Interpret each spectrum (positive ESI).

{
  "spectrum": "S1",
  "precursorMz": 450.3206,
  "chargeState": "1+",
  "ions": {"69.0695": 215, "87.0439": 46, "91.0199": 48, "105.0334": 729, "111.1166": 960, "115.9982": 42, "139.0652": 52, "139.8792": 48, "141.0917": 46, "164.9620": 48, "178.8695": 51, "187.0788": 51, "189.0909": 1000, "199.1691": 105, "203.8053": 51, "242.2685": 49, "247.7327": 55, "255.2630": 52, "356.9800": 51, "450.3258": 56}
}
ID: Composition C26H44NO5+; not identified further. Confidence 0.98. Elutes at 20.4 min.

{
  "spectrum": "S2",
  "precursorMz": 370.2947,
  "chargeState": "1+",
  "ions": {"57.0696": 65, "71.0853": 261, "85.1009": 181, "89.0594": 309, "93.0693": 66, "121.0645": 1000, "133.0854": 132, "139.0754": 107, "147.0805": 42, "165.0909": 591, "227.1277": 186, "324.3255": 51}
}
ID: Ion C21H40NO4+, likely [M+NH4]+ of C21H36O4; structure open. Likely class: Phenol ethers. Confidence 0.96. Elutes at 19.5 min.
Possible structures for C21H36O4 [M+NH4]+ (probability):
CCCCCCC(C)(C)c1ccc(OCCOCCOCCO)cc1 0.29
something else 0.71

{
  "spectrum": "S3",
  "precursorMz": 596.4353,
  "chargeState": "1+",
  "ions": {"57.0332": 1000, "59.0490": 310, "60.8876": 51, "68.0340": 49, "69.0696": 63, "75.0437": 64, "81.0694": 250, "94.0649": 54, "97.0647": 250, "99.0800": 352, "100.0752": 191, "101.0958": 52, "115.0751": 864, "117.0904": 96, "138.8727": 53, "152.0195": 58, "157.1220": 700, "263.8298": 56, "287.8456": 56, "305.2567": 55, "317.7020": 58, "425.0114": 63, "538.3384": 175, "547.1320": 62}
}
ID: Ion C30H62NO10+, likely [M+NH4]+ of C30H58O10; structure open. Confidence 0.95. Elutes at 18.9 min.
Possible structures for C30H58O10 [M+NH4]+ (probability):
C=CCOCC(C)OCC(C)OCC(C)OCC(C)OCC(C)OCC(C)OCC(C)OCC(C)OCC1CO1 (in silico) 0.18
something else 0.82

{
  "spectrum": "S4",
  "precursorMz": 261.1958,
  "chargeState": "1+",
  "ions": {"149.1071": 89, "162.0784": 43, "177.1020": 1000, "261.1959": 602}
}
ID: Peaks explained: 177.1020 C10H13N2O+, 149.1071 C9H13N2+. Composition C16H25N2O+; not identified further. Confidence 0.98. Elutes at 19.3 min.

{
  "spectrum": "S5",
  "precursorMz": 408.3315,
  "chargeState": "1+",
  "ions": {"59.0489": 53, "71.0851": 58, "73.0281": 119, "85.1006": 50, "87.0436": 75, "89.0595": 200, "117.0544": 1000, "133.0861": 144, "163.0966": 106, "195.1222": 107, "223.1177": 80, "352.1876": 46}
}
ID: Ion C21H46NO6+, likely [M+NH4]+ of C21H42O6; structure open. Confidence 0.96. Elutes at 20.2 min.
Possible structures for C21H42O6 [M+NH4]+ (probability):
methyl 2-[2-[2-(2-dodecoxyethoxy)ethoxy]ethoxy]acetate, CCCCCCCCCCCCOCCOCCOCCOCC(=O)OC 0.57
something else 0.43

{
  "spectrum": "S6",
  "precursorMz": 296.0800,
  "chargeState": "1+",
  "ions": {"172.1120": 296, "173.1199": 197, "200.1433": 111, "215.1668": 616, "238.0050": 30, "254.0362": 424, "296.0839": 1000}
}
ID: No annotation. Elutes at 20.8 min.

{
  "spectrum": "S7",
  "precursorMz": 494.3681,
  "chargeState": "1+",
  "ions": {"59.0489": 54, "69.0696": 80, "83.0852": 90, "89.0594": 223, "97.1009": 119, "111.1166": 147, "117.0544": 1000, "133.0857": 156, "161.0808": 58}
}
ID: Fragments: 133.0857 C6H13O3+, 117.0544 C5H9O3+, 89.0594 C4H9O2+. Ion C25H52NO8+, likely [M+NH4]+ of C25H48O8; structure open. Confidence 0.99. Elutes at 19.6 min.

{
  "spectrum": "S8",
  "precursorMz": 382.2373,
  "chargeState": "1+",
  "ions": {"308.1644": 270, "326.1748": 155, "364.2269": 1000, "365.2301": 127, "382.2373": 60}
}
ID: Ion C24H32NO3+, likely [M+H]+ of C24H31NO3; structure open. Confidence 0.98. Elutes at 20.3 min.
Possible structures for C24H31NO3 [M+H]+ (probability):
CC(C)=CC1CC(C)C2CCC(C)c3c2c1c(C)c1nc(CCC(=O)O)oc31 0.25
something else 0.75

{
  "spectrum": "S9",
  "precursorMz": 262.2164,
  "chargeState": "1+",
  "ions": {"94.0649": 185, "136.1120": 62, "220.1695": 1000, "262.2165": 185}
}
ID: Composition C17H28NO+; not identified further. Confidence 1.00. Elutes at 19.4 min.

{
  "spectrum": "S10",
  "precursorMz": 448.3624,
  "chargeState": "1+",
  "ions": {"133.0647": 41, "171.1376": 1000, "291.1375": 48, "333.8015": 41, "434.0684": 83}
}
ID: Peaks explained: 171.1376 C10H19O2+, 133.0647 C9H9O+. Ion C24H50NO6+, likely [M+NH4]+ of C24H46O6; structure open. Confidence 0.94. Elutes at 20.8 min.

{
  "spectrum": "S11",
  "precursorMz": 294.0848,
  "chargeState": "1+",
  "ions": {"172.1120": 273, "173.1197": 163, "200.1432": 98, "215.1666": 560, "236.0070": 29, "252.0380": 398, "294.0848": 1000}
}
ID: Peaks explained: 252.0380 C12H15BrN+, 200.1432 C14H18N+, 172.1120 C12H14N+. Ion C15H21BrN+, likely [M+H]+ of C15H20BrN; structure open. Confidence 0.96. Elutes at 20.8 min.

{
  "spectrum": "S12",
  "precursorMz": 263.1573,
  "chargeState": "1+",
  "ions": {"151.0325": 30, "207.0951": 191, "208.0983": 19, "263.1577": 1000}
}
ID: Ion C15H23N2S+, likely [M+H]+ of C15H22N2S; structure open. Confidence 0.93. Elutes at 18.9 min.
Possible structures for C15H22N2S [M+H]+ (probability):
N,N-dibutyl-1,3-benzothiazol-2-amine, CCCCN(CCCC)c1nc2ccccc2s1 0.49
1-butyl-2-butylsulfanylbenzimidazole, CCCCSc1nc2ccccc2n1CCCC 0.03
something else 0.48

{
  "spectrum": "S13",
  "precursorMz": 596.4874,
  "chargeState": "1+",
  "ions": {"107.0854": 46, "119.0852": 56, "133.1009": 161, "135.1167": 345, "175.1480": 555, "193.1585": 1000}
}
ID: Ion C35H66NO6+, likely [M+NH4]+ of C35H62O6; structure open. Confidence 0.85. Elutes at 20.7 min.

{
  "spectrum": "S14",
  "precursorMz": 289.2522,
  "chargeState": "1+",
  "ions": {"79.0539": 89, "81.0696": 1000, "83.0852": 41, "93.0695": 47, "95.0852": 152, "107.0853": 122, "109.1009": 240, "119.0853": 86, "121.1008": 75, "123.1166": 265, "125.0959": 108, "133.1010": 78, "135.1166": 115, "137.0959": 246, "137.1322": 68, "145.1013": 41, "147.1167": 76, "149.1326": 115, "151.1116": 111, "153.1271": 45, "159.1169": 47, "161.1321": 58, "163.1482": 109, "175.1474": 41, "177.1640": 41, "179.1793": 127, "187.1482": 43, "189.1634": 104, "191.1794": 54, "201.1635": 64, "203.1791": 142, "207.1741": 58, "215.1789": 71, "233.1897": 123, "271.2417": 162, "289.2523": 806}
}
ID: Composition C20H33O+; not identified further. Confidence 1.00. Elutes at 21.1 min.

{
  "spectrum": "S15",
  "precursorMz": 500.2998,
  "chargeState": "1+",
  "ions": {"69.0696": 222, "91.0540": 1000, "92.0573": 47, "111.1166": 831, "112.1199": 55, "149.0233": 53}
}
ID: Composition C29H42NO6+; not identified further. Likely class: Benzene and substituted derivatives. Confidence 0.98. Elutes at 20.6 min.

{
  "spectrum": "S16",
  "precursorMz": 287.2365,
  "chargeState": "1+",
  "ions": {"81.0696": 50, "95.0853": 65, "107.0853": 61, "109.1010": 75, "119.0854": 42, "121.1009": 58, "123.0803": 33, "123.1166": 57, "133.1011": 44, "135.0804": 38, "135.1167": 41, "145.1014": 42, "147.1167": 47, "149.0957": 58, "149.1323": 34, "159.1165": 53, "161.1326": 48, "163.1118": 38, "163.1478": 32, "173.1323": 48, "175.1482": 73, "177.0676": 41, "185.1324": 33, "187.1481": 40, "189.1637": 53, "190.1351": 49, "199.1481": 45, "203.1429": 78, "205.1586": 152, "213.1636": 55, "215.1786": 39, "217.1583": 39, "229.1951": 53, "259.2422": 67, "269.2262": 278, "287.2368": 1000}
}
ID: Fragment formulas: 269.2262 C20H29+, 205.1586 C14H21O+, 203.1429 C14H19O+, 109.1010 C8H13+. Composition C20H31O+; not identified further. Confidence 1.00. Elutes at 20.4 min.

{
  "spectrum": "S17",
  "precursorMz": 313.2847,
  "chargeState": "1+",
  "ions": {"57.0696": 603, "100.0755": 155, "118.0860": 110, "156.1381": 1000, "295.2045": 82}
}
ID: Ion C18H37N2O2+, likely [M+H]+ of C18H36N2O2; structure open. Confidence 0.97. Elutes at 19.4 min.
Possible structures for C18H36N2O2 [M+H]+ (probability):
N,N,N',N'-tetrabutyloxamide, CCCCN(CCCC)C(=O)C(=O)N(CCCC)CCCC 0.10
N,N,N',N'-tetrakis(2-methylpropyl)oxamide, CC(C)CN(CC(C)C)C(=O)C(=O)N(CC(C)C)CC(C)C 0.07
something else 0.83

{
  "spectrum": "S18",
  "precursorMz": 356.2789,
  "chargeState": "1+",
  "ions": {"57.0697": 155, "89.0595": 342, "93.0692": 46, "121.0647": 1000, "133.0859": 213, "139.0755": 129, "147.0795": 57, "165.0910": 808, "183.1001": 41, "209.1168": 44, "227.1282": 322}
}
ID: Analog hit: MG 18:3 | [M+NH4]+ | delta -14.0157 | -CH2. So [M+NH4]+ of C20H34O4. Most simply one CH2 fewer (demethylated form or lower homolog), position undetermined. Elutes at 18.8 min.

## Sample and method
Source given for the study: environmental samples
Instrument: Q Exactive
Preparation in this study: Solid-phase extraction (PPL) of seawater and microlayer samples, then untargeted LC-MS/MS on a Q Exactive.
Sample metadata: material: filter; extract: solid-phase extraction (PPL); setting: seaspray mesocosm
Project: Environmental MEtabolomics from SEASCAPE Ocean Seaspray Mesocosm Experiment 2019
